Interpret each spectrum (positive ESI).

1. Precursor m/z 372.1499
# 50-100%
69.0338 [C4H5O+],85.0285 [C4H5O2+],97.0285 [C5H5O2+],127.0390 [C6H7O3+],129.0546 [C6H9O3+],145.0495 [C6H9O4+]
# 20-50%
71.0494 [C4H7O+],81.0337 [C5H5O+],99.0440 [C5H7O2+],111.0441 [C6H7O2+],115.0390 [C5H7O3+],143.0339 [C6H7O4+],161.0445 [C6H9O5+],175.0600 [C7H11O5+ (C6H15NO6 lost)]
Result: C13H26NO11+; most likely C13H22O11 as [M+NH4]+. No structure assigned. (p = 0.99). RT 0.3 min.

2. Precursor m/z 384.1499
# 50-100%
85.0285 [C4H5O2+],97.0284 [C5H5O2+],256.0812 [C11H14NO6+ (C3H12O5 lost)],288.1071 [C12H18NO7+ (C2H8O4 lost)],384.1501 [precursor]
# 20-50%
164.0706 [C9H10NO2+],210.0761 [C10H12NO4+ (C4H14O7 lost)],226.0710,238.0709 [C11H12NO5+ (C3H14O6 lost)],258.0969 [C11H16NO6+ (C3H10O5 lost)],270.0966 [C12H16NO6+ (C2H10O5 lost)],306.1176 [C12H20NO8+ (C2H6O3 lost)],334.1127 [C13H20NO9+ (CH6O2 lost)],366.1397 [C14H24NO10+ (H2O lost)]
Result: C14H26NO11+; most likely C14H25NO11 as [M+H]+. No structure assigned. (p = 0.98). RT 0.3 min.

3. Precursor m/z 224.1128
# 50-100%
84.0445 [C4H6NO+ (C4H12O5 lost)],96.0443 [C5H6NO+ (C3H12O5 lost)],98.0600 [C5H8NO+ (C3H10O5 lost)],114.0549 [C5H8NO2+ (C3H10O4 lost)],128.0705 [C6H10NO2+ (C2H8O4 lost)]
# 20-50%
69.0338 [C4H5O+ (C4H13NO5 lost)],86.0601 [C4H8NO+ (C4H10O5 lost)],97.0284 [C5H5O2+ (C3H13NO4 lost)],110.0600 [C6H8NO+ (C2H10O5 lost)],116.0705 [C5H10NO2+ (C3H8O4 lost)],132.0654 [C5H10NO3+ (C3H8O3 lost)],160.0604 [C6H10NO4+ (C2H8O2 lost)],192.0865 [C7H14NO5+ (CH4O lost)]
# 5-20%
146.0811 [C6H12NO3+ (C2H6O3 lost)]
Result: Ion formula C8H18NO6+; adduct and structure open. (p = 1.00). RT 0.3 min.

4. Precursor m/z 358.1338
# 50-100%
85.0285 [C4H5O2+],97.0285 [C5H5O2+],160.0605 [C6H10NO4+ (C6H14O7 lost)]
# 20-50%
69.0338 [C4H5O+],114.0550 [C5H8NO2+],127.0390 [C6H7O3+],132.0656 [C5H10NO3+],145.0495 [C6H9O4+]
# 5-20%
71.0495 [C4H7O+],84.0445 [C4H6NO+],96.0444 [C5H6NO+],115.0390 [C5H7O3+],161.0444 [C6H9O5+ (C6H15NO6 lost)],191.0228
Result: C12H24NO11+; most likely C12H23NO11 as [M+H]+. No structure assigned. (p = 0.91). RT 0.3 min.
Possible structures for C12H23NO11 [M+H]+ (probability): NC1(CO)OC(OC2C(CO)OC(O)C(O)C2O)C(O)C(O)C1O: 0.21; NC1(O)C(O)C(CO)OC(OC2C(CO)OC(O)C(O)C2O)C1O: 0.08; NC1(O)OC(CO)C(OC2OC(CO)C(O)C(O)C2O)C(O)C1O: 0.05; something else: 0.66

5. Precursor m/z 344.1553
# 50-100%
71.0495 [C4H7O+],85.0285 [C4H5O2+],129.0546 [C6H9O3+]
# 5-20%
57.0340 [C3H5O+],75.0443 [C3H7O2+],83.0493 [C5H7O+],97.0284 [C5H5O2+],111.0440 [C6H7O2+],127.0390 [C6H7O3+],145.0495 [C6H9O4+ (C6H17NO6 lost)],147.0651 [C6H11O4+ (C6H15NO6 lost)],164.0918 [C6H14NO4+ (C6H12O6 lost)]
# 0-5%
86.0318
Result: C12H26NO10+; most likely C12H22O10 as [M+NH4]+. No structure assigned. (p = 0.99). RT 0.3 min.
Possible structures for C12H22O10 [M+NH4]+ (probability): Neohesperidose, CC1OC(OC2C(O)OC(CO)C(O)C2O)C(O)C(O)C1O: 0.14; CC1OC(OC2OC(CO)C(O)C(O)C2O)C(O)C(O)C1O: 0.04; something else: 0.82

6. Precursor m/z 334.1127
# 50-100%
334.1129 [precursor]
# 5-20%
302.0863 [C12H16NO8+ (CH4O lost)]
# 0-5%
69.0338 [C4H5O+],71.0494 [C4H7O+],84.0445 [C4H6NO+],85.0285 [C4H5O2+],97.0284 [C5H5O2+],112.0394 [C5H6NO2+],124.0393 [C6H6NO2+],160.0603 [C6H10NO4+ (C7H10O5 lost)],226.0709 [C10H12NO5+ (C3H8O4 lost)],238.0709 [C11H12NO5+ (C2H8O4 lost)],284.0759 [C12H14NO7+ (CH6O2 lost)],303.0904
Result: Ion formula probably C13H20NO9+. (p = 0.77) Possibly an in-source product of scan 2. RT 0.3 min.

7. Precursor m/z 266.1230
# 50-100%
216.0868 [C9H14NO5+ (CH6O2 lost)]
# 20-50%
85.0285 [C4H5O2+ (C6H15NO5 lost)],110.0600 [C6H8NO+ (C4H12O6 lost)],126.0549 [C6H8NO2+ (C4H12O5 lost)],138.0549 [C7H8NO2+ (C3H12O5 lost)],154.0499 [C7H8NO3+ (C3H12O4 lost)],156.0655 [C7H10NO3+ (C3H10O4 lost)],184.0605 [C8H10NO4+ (C2H10O3 lost)],248.1127 [C10H18NO6+ (H2O lost)]
# 5-20%
82.0653 [C5H8N+ (C5H12O7 lost)],158.0813 [C7H12NO3+ (C3H8O4 lost)],170.0812 [C8H12NO3+ (C2H8O4 lost)],174.0761 [C7H12NO4+ (C3H8O3 lost)],234.0972 [C9H16NO6+ (CH4O lost)]
Result: Ion formula C10H20NO7+; adduct and structure open. (p = 0.99). RT 0.3 min.

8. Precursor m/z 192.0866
# 50-100%
84.0445 [C4H6NO+ (C3H8O4 lost)],96.0443 [C5H6NO+ (C2H8O4 lost)],114.0549 [C5H8NO2+ (C2H6O3 lost)],132.0655 [C5H10NO3+ (C2H4O2 lost)]
# 20-50%
68.0498 [C4H6N+ (C3H8O5 lost)],69.0338 [C4H5O+ (C3H9NO4 lost)],72.0447 [C3H6NO+ (C4H8O4 lost)],74.0603 [C3H8NO+ (C4H6O4 lost)],85.0285 [C4H5O2+ (C3H9NO3 lost)],86.0601 [C4H8NO+ (C3H6O4 lost)],97.0284 [C5H5O2+ (C2H9NO3 lost)],98.9753,100.0392 [C4H6NO2+ (C3H8O3 lost)],160.0605 [C6H10NO4+ (CH4O lost)]
Result: Ion formula C7H14NO5+; adduct and structure open. (p = 0.98) Possibly an in-source product of scan 3. RT 0.3 min.

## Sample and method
Species: Mus musculus
MS platform: Q Exactive
Preparation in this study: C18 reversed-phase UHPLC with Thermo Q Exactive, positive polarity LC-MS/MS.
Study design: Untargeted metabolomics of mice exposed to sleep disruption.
Treatment: sleep disruption (group not specified)
Strain: C57BL/6N
Method: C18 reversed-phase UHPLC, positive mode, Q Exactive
Study: ONR MouseStudy
